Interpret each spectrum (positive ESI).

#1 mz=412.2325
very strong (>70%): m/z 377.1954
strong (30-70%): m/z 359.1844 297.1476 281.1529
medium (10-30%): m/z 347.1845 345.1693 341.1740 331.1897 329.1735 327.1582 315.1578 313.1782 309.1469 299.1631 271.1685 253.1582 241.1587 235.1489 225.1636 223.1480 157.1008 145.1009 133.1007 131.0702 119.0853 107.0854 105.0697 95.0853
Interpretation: Ion C21H34NO7+, likely [M+NH4]+ of C21H30O7; structure open. (p = 0.99). Observed at 7.0 min.
Peak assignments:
  95.0853: C7H11+
  105.0697: C8H9+
  107.0854: C8H11+
  119.0853: C9H11+
  131.0702: C6H11O3+
  157.1008: C12H13+
  223.1480: C17H19+
  225.1636: C17H21+
  253.1582: C18H21O+
  271.1685: C18H23O2+
  281.1529: C19H21O2+
  297.1476: C19H21O3+
  299.1631: C19H23O3+
  309.1469: C20H21O3+
  313.1782: C20H25O3+ (CH9NO4 lost)
  315.1578: C19H23O4+ (C2H11NO3 lost)
  327.1582: C20H23O4+ (CH11NO3 lost)
  329.1735: C20H25O4+ (CH9NO3 lost)
  331.1897: C20H27O4+ (CH7NO3 lost)
  341.1740: C21H25O4+ (H9NO3 lost)
  345.1693: C20H25O5+ (CH9NO2 lost)
  347.1845: C20H27O5+ (CH7NO2 lost)
  359.1844: C21H27O5+ (2 H2O + NH3 lost)
  377.1954: C21H29O6+ (H2O + NH3 lost)

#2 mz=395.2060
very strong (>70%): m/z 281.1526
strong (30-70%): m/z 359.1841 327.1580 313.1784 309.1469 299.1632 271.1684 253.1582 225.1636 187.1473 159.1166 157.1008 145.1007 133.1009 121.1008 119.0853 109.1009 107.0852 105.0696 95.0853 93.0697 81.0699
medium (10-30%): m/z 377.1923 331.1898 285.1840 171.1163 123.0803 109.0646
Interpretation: Ion C21H31O7+, likely [M+H]+ of C21H30O7; structure open. (p = 0.94). Observed at 7.1 min.
Peak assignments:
  81.0699: C6H9+
  93.0697: C7H9+
  95.0853: C7H11+
  105.0696: C8H9+
  107.0852: C8H11+
  109.0646: C7H9O+
  109.1009: C8H13+
  119.0853: C9H11+
  123.0803: C8H11O+
  157.1008: C12H13+
  159.1166: C12H15+
  171.1163: C13H15+
  187.1473: C14H19+
  225.1636: C17H21+
  253.1582: C18H21O+
  271.1684: C18H23O2+
  281.1526: C19H21O2+
  285.1840: C19H25O2+
  299.1632: C19H23O3+ (C2H8O4 lost)
  309.1469: C20H21O3+ (CH10O4 lost)
  313.1784: C20H25O3+ (CH6O4 lost)
  327.1580: C20H23O4+ (CH8O3 lost)
  331.1898: C20H27O4+ (CH2O2 + H2O lost)
  359.1841: C21H27O5+ (2 H2O lost)

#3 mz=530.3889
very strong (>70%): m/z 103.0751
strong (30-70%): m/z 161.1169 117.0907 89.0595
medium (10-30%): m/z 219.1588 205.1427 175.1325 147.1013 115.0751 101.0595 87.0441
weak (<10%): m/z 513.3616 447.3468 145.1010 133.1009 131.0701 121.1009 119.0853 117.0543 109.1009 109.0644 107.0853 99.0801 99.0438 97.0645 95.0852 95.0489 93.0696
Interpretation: Ion C25H56NO10+, likely [M+NH4]+ of C25H52O10; structure open. Class: Organooxygen compounds. (p = 0.94). Observed at 7.1 min.
Peak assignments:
  87.0441: C4H7O2+
  89.0595: C4H9O2+
  93.0696: C7H9+
  95.0489: C6H7O+
  95.0852: C7H11+
  97.0645: C6H9O+
  99.0438: C5H7O2+
  99.0801: C6H11O+
  101.0595: C5H9O2+
  103.0751: C5H11O2+
  107.0853: C8H11+
  109.0644: C7H9O+
  109.1009: C8H13+
  115.0751: C6H11O2+
  117.0543: C5H9O3+
  117.0907: C6H13O2+
  119.0853: C9H11+
  131.0701: C6H11O3+
  147.1013: C7H15O3+
  161.1169: C8H17O3+
  175.1325: C9H19O3+
  205.1427: C10H21O4+
  219.1588: C11H23O4+
  513.3616: C25H53O10+ (NH3 lost)

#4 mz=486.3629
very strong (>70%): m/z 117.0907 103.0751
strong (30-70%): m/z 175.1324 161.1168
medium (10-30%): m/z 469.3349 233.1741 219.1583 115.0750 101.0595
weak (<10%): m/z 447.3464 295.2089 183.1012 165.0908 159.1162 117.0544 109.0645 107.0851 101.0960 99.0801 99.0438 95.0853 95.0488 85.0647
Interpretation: Ion C23H52NO9+, likely [M+NH4]+ of C23H48O9; structure open. (p = 0.96). Observed at 7.1 min.
Peak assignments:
  85.0647: C5H9O+
  95.0488: C6H7O+
  95.0853: C7H11+
  99.0438: C5H7O2+
  99.0801: C6H11O+
  101.0595: C5H9O2+
  101.0960: C6H13O+
  103.0751: C5H11O2+
  107.0851: C8H11+
  109.0645: C7H9O+
  115.0750: C6H11O2+
  117.0544: C5H9O3+
  117.0907: C6H13O2+
  159.1162: C12H15+
  161.1168: C8H17O3+
  165.0908: C10H13O2+
  175.1324: C9H19O3+
  183.1012: C10H15O3+
  219.1583: C11H23O4+
  233.1741: C12H25O4+
  469.3349: C23H49O9+ (NH3 lost)

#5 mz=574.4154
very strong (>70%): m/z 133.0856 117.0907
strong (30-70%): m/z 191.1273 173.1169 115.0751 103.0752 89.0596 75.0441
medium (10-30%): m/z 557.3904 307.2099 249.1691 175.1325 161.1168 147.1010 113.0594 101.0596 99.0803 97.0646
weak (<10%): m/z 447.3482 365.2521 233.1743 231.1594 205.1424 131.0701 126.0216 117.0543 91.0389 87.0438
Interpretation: Ion C27H60NO11+, likely [M+NH4]+ of C27H56O11; structure open. (p = 0.95). Observed at 7.1 min.
Peak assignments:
  75.0441: C3H7O2+
  87.0438: C4H7O2+
  89.0596: C4H9O2+
  91.0389: C3H7O3+
  97.0646: C6H9O+
  99.0803: C6H11O+
  101.0596: C5H9O2+
  103.0752: C5H11O2+
  113.0594: C6H9O2+
  115.0751: C6H11O2+
  117.0543: C5H9O3+
  117.0907: C6H13O2+
  131.0701: C6H11O3+
  147.1010: C7H15O3+
  161.1168: C8H17O3+
  173.1169: C9H17O3+
  175.1325: C9H19O3+
  191.1273: C9H19O4+
  205.1424: C10H21O4+
  231.1594: C12H23O4+
  233.1743: C12H25O4+
  249.1691: C12H25O5+
  307.2099: C15H31O6+
  557.3904: C27H57O11+ (NH3 lost)

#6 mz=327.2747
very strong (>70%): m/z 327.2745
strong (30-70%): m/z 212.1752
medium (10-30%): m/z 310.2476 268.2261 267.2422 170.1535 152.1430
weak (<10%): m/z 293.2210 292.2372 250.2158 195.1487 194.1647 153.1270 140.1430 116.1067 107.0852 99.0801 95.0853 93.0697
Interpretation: Ion C17H35N4O2+, likely [M+H]+ of C17H34N4O2; structure open. (p = 0.98). Observed at 7.1 min.
Peak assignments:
  93.0697: C7H9+
  95.0853: C7H11+
  99.0801: C6H11O+
  107.0852: C8H11+
  116.1067: C6H14NO+
  140.1430: C9H18N+
  152.1430: C10H18N+
  153.1270: C10H17O+
  170.1535: C10H20NO+
  194.1647: C11H20N3+
  195.1487: C11H19N2O+
  212.1752: C11H22N3O+
  250.2158: C16H28NO+ (CH7N3O lost)
  267.2422: C16H31N2O+ (CH4N2O lost)
  268.2261: C16H30NO2+ (CH5N3 lost)
  292.2372: C17H30N3O+ (H2O + NH3 lost)
  310.2476: C17H32N3O2+ (NH3 lost)
  327.2745: C17H35N4O2+ precursor

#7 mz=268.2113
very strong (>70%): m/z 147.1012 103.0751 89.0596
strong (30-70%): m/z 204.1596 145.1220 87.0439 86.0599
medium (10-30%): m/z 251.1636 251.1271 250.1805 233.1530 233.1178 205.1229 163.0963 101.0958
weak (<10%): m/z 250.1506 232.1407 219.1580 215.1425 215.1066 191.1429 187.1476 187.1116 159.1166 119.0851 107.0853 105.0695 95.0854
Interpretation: Ion formula C12H30NO5+; adduct and structure open. Class: Organooxygen compounds. (p = 0.97). Observed at 7.2 min.
Peak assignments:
  87.0439: C4H7O2+
  89.0596: C4H9O2+
  95.0854: C7H11+
  101.0958: C6H13O+
  103.0751: C5H11O2+
  105.0695: C8H9+
  107.0853: C8H11+
  119.0851: C9H11+
  145.1220: C8H17O2+
  147.1012: C7H15O3+
  204.1596: C10H22NO3+ (C2H8O2 lost)
  219.1580: C11H23O4+ (CH7NO lost)

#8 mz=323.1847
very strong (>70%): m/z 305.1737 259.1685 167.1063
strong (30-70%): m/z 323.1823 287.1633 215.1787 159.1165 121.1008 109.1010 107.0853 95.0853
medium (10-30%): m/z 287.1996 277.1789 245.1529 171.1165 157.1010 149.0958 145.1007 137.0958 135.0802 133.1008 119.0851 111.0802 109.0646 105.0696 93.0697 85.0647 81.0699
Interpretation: Unknown. Observed at 7.2 min.

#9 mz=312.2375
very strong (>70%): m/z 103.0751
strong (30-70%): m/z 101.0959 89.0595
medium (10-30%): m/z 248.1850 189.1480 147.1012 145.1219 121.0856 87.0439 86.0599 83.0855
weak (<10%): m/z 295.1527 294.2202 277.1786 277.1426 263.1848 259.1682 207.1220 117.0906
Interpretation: Ion formula C14H34NO6+; adduct and structure open. (p = 0.95). Observed at 7.3 min.
Peak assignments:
  83.0855: C6H11+
  87.0439: C4H7O2+
  89.0595: C4H9O2+
  101.0959: C6H13O+
  103.0751: C5H11O2+
  117.0906: C6H13O2+
  145.1219: C8H17O2+
  147.1012: C7H15O3+
  248.1850: C12H26NO4+ (C2H8O2 lost)
  263.1848: C13H27O5+ (CH7NO lost)

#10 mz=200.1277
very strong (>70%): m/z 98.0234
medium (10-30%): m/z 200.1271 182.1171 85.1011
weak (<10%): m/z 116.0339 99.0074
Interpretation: Ion formula C10H18NO3+; adduct and structure open. Class: Fatty Acyls. (p = 1.00). Observed at 7.3 min.
Peak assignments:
  85.1011: C6H13+
  98.0234: C4H4NO2+
  99.0074: C4H3O3+
  116.0339: C4H6NO3+ (C6H12 lost)
  182.1171: C10H16NO2+ (H2O lost)
  200.1271: C10H18NO3+ precursor

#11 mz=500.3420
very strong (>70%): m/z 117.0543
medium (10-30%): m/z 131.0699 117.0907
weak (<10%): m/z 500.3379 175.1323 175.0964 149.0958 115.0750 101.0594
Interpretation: Ion C23H50NO10+, likely [M+NH4]+ of C23H46O10; structure open. (p = 0.96). Observed at 7.3 min.
Peak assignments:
  101.0594: C5H9O2+
  115.0750: C6H11O2+
  117.0543: C5H9O3+
  117.0907: C6H13O2+
  131.0699: C6H11O3+
  149.0958: C10H13O+
  175.0964: C8H15O4+
  175.1323: C9H19O3+
  500.3379: C23H50NO10+ precursor
Ranked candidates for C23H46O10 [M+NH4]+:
  CC(O)COC(C)COC(C)COC(C)COC(C)COC(C)COC(C)COCC(=O)O (in silico) (0.07)
  CC(CO)OCC(C)OCC(C)OCC(C)OCC(C)OCC(C)OCC(C)OCC(=O)O (in silico) (0.04)
  other (0.89)

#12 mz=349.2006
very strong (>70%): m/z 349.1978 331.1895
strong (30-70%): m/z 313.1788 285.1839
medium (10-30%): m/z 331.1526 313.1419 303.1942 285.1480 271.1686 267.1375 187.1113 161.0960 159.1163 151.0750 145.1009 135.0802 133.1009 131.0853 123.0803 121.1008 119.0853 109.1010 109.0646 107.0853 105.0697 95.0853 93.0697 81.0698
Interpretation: Unknown. Observed at 7.4 min.

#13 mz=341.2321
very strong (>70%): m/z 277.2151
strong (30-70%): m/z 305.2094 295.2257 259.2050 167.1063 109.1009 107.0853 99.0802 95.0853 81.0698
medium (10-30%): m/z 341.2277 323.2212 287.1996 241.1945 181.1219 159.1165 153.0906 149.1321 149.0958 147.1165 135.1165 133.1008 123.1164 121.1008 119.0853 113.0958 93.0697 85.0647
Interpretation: Ion formula C19H33O5+; adduct and structure open. (p = 0.97). Observed at 7.4 min.
Peak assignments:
  81.0698: C6H9+
  85.0647: C5H9O+
  93.0697: C7H9+
  95.0853: C7H11+
  99.0802: C6H11O+
  107.0853: C8H11+
  109.1009: C8H13+
  113.0958: C7H13O+
  119.0853: C9H11+
  123.1164: C9H15+
  135.1165: C10H15+
  147.1165: C11H15+
  149.0958: C10H13O+
  149.1321: C11H17+
  153.0906: C9H13O2+
  159.1165: C12H15+
  167.1063: C10H15O2+
  181.1219: C11H17O2+
  241.1945: C18H25+
  259.2050: C18H27O+ (CH6O4 lost)
  277.2151: C18H29O2+ (CH2O2 + H2O lost)
  287.1996: C19H27O2+ (3 H2O lost)
  295.2257: C18H31O3+ (CH2O2 lost)
  305.2094: C19H29O3+ (2 H2O lost)
  323.2212: C19H31O4+ (H2O lost)
  341.2277: C19H33O5+ precursor

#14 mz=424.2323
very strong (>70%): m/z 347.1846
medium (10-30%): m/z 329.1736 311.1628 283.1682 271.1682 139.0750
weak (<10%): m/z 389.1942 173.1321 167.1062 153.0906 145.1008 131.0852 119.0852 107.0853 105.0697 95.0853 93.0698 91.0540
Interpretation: Ion C22H34NO7+, likely [M+NH4]+ of C22H30O7; structure open. (p = 0.99). Observed at 7.5 min.
Peak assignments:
  91.0540: C7H7+
  93.0698: C7H9+
  95.0853: C7H11+
  105.0697: C8H9+
  107.0853: C8H11+
  119.0852: C9H11+
  131.0852: C10H11+
  139.0750: C8H11O2+
  153.0906: C9H13O2+
  167.1062: C10H15O2+
  173.1321: C13H17+
  271.1682: C18H23O2+
  283.1682: C19H23O2+
  311.1628: C20H23O3+
  329.1736: C20H25O4+ (C2H9NO3 lost)
  347.1846: C20H27O5+ (C2H7NO2 lost)
  389.1942: C22H29O6+ (H2O + NH3 lost)

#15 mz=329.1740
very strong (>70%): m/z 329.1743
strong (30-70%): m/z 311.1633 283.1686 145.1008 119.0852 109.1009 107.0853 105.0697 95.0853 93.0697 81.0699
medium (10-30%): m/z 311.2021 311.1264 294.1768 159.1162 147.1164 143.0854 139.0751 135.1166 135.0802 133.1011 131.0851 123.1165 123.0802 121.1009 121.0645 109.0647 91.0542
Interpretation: Ion formula C20H25O4+; adduct and structure open. Possibly formed in the source. (p = 0.99) Co-elutes with scan 14, which gives this ion as a fragment: possibly formed in the source. Observed at 7.5 min.
Peak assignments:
  81.0699: C6H9+
  91.0542: C7H7+
  93.0697: C7H9+
  95.0853: C7H11+
  105.0697: C8H9+
  107.0853: C8H11+
  109.0647: C7H9O+
  109.1009: C8H13+
  119.0852: C9H11+
  121.0645: C8H9O+
  123.0802: C8H11O+
  123.1165: C9H15+
  131.0851: C10H11+
  135.0802: C9H11O+
  135.1166: C10H15+
  139.0751: C8H11O2+
  143.0854: C11H11+
  147.1164: C11H15+
  159.1162: C12H15+
  283.1686: C19H23O2+ (CH2O2 lost)
  311.1633: C20H23O3+ (H2O lost)
  329.1743: C20H25O4+ precursor

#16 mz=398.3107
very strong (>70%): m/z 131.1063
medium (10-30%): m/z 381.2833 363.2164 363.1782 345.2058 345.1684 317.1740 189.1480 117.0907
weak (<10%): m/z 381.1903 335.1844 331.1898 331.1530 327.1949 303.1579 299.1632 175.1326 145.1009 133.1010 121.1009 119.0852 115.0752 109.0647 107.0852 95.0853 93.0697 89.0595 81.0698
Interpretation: Ion C19H44NO7+, likely [M+NH4]+ of C19H40O7; structure open. Class: Organooxygen compounds. (p = 0.96). Observed at 7.6 min.
Peak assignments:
  81.0698: C6H9+
  89.0595: C4H9O2+
  93.0697: C7H9+
  95.0853: C7H11+
  107.0852: C8H11+
  109.0647: C7H9O+
  115.0752: C6H11O2+
  117.0907: C6H13O2+
  119.0852: C9H11+
  131.1063: C7H15O2+
  175.1326: C9H19O3+
  189.1480: C10H21O3+
  381.2833: C19H41O7+ (NH3 lost)
Ranked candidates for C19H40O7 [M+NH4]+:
  COCC(C)OCC(C)OCC(C)OCC(C)OCC(C)OCC(C)O (0.10)
  COCCCOCCCOCCCOCCCOCCCOCCCO (0.05)
  COC(C)COC(C)COC(C)COC(C)COC(C)COC(C)CO (0.03)
  other (0.82)

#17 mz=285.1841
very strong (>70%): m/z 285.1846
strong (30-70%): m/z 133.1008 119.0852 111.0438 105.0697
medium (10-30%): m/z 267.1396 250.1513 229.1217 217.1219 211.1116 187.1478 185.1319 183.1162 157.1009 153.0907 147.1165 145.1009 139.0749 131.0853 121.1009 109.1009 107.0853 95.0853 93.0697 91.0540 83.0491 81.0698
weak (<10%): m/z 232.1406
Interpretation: Ion formula C19H25O2+; adduct and structure open. (p = 0.98). Observed at 7.6 min.
Peak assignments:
  81.0698: C6H9+
  83.0491: C5H7O+
  91.0540: C7H7+
  93.0697: C7H9+
  95.0853: C7H11+
  105.0697: C8H9+
  107.0853: C8H11+
  109.1009: C8H13+
  111.0438: C6H7O2+
  119.0852: C9H11+
  131.0853: C10H11+
  139.0749: C8H11O2+
  147.1165: C11H15+
  153.0907: C9H13O2+
  157.1009: C12H13+
  183.1162: C14H15+
  185.1319: C14H17+
  187.1478: C14H19+ (C5H6O2 lost)
  211.1116: C15H15O+ (C4H10O lost)
  217.1219: C14H17O2+ (C5H8 lost)
  229.1217: C15H17O2+ (C4H8 lost)
  285.1846: C19H25O2+ precursor

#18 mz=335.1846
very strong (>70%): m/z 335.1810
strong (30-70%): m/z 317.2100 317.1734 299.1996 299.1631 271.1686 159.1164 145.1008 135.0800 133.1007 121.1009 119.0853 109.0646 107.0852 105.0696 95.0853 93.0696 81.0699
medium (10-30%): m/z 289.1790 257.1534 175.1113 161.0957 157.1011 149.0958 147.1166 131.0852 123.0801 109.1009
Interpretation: No confident match or formula. Observed at 7.6 min.

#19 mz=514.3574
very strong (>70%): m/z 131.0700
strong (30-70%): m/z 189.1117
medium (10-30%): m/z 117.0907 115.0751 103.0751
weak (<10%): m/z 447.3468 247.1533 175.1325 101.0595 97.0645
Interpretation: Ion C24H52NO10+, likely [M+NH4]+ of C24H48O10; structure open. (p = 0.97). Observed at 7.6 min.
Peak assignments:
  97.0645: C6H9O+
  101.0595: C5H9O2+
  103.0751: C5H11O2+
  115.0751: C6H11O2+
  117.0907: C6H13O2+
  131.0700: C6H11O3+
  175.1325: C9H19O3+
  189.1117: C9H17O4+
  247.1533: C12H23O5+
Ranked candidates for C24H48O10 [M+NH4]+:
  CC(O)COC(C)COC(C)COC(C)COC(C)COC(C)COC(C)COC(C)C(=O)O (in silico) (0.12)
  CC(O)COC(C)COC(C)COC(C)C(=O)OC(C)COC(C)COC(C)COC(C)CO (0.07)
  CC(O)COC(C)COC(C)COC(C)COC(C)COC(C)COC(C)COCCC(=O)O (0.05)
  other (0.76)

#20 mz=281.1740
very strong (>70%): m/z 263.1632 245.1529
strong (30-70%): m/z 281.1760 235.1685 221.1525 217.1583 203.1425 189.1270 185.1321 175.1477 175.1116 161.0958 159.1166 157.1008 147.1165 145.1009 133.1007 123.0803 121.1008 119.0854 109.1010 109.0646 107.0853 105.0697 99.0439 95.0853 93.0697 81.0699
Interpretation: Level 3: related to the [M+H]+ ion of 6,7-bis(hydroxymethyl)-4,9a-dimethyl-2,7,8,9-tetrahydro-1H-benzo[7]annulen-3-one, CC1=C2C=C(CO)C(CO)CCC2(C)CCC1=O, with +CH2O (+30.0106 Da). 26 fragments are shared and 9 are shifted. That gives C16H24O4 ([M+H]+). The scaffold is a hypothesis. Observed at 7.6 min.
Peak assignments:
  81.0699: C6H9+
  93.0697: C7H9+
  95.0853: C7H11+
  105.0697: C8H9+
  107.0853: C8H11+
  109.0646: C7H9O+
  109.1010: C8H13+
  119.0854: C9H11+
  123.0803: C8H11O+
  147.1165: C11H15+
  159.1166: C12H15+
  161.0958: C11H13O+
  175.1116: C12H15O+
  175.1477: C13H19+
  185.1321: C14H17+ (C2H8O4 lost)
  189.1270: C13H17O+ (C3H8O3 lost)
  203.1425: C14H19O+ (C2H6O3 lost)
  217.1583: C15H21O+ (CH2O2 + H2O lost)
  221.1525: C14H21O2+ (C2H4O2 lost)
  235.1685: C15H23O2+ (CH2O2 lost)
  245.1529: C16H21O2+ (2 H2O lost)
  263.1632: C16H23O3+ (H2O lost)
  281.1760: C16H25O4+ precursor

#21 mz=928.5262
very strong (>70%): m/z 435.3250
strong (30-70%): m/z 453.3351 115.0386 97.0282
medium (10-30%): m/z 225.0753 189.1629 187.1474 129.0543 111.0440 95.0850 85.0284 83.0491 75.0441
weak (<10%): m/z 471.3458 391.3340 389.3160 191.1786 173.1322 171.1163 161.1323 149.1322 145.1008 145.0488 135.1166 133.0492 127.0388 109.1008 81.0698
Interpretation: Ion C47H78NO17+, likely [M+NH4]+ of C47H74O17; structure open. (p = 0.97). Observed at 7.7 min.
Peak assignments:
  75.0441: C3H7O2+
  81.0698: C6H9+
  83.0491: C5H7O+
  85.0284: C4H5O2+
  95.0850: C7H11+
  97.0282: C5H5O2+
  109.1008: C8H13+
  111.0440: C6H7O2+
  115.0386: C5H7O3+
  127.0388: C6H7O3+
  129.0543: C6H9O3+
  133.0492: C5H9O4+
  135.1166: C10H15+
  145.0488: C6H9O4+
  149.1322: C11H17+
  161.1323: C12H17+
  171.1163: C13H15+
  173.1322: C13H17+
  187.1474: C14H19+
  189.1629: C14H21+
  191.1786: C14H23+
  225.0753: C11H13O5+
  391.3340: C29H43+
  435.3250: C30H43O2+
  453.3351: C30H45O3+
  471.3458: C30H47O4+

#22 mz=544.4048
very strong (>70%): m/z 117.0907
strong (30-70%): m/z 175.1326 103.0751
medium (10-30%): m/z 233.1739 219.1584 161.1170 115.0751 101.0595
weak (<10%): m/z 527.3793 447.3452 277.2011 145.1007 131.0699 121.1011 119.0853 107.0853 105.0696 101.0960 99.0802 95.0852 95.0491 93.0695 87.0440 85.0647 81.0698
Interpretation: Ion C26H58NO10+, likely [M+NH4]+ of C26H54O10; structure open. (p = 0.96). Observed at 7.7 min.
Peak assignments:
  81.0698: C6H9+
  85.0647: C5H9O+
  87.0440: C4H7O2+
  93.0695: C7H9+
  95.0491: C6H7O+
  95.0852: C7H11+
  99.0802: C6H11O+
  101.0595: C5H9O2+
  101.0960: C6H13O+
  103.0751: C5H11O2+
  105.0696: C8H9+
  107.0853: C8H11+
  115.0751: C6H11O2+
  117.0907: C6H13O2+
  119.0853: C9H11+
  131.0699: C6H11O3+
  161.1170: C8H17O3+
  175.1326: C9H19O3+
  219.1584: C11H23O4+
  233.1739: C12H25O4+
  277.2011: C14H29O5+
  527.3793: C26H55O10+ (NH3 lost)
Ranked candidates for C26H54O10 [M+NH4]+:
  CC(O)COC(C)COC(C)COC(C)COC(C)COC(C)COC(C)COC(C)COCCO (in silico) (0.15)
  CCOCC(O)COC(C)COC(C)COC(C)COC(C)COC(C)COC(C)COC(C)CO (0.05)
  CC(CO)OCC(C)OCC(C)OCC(C)OCC(C)OCC(C)OCC(C)OCC(C)OCCO (in silico) (0.05)
  other (0.75)
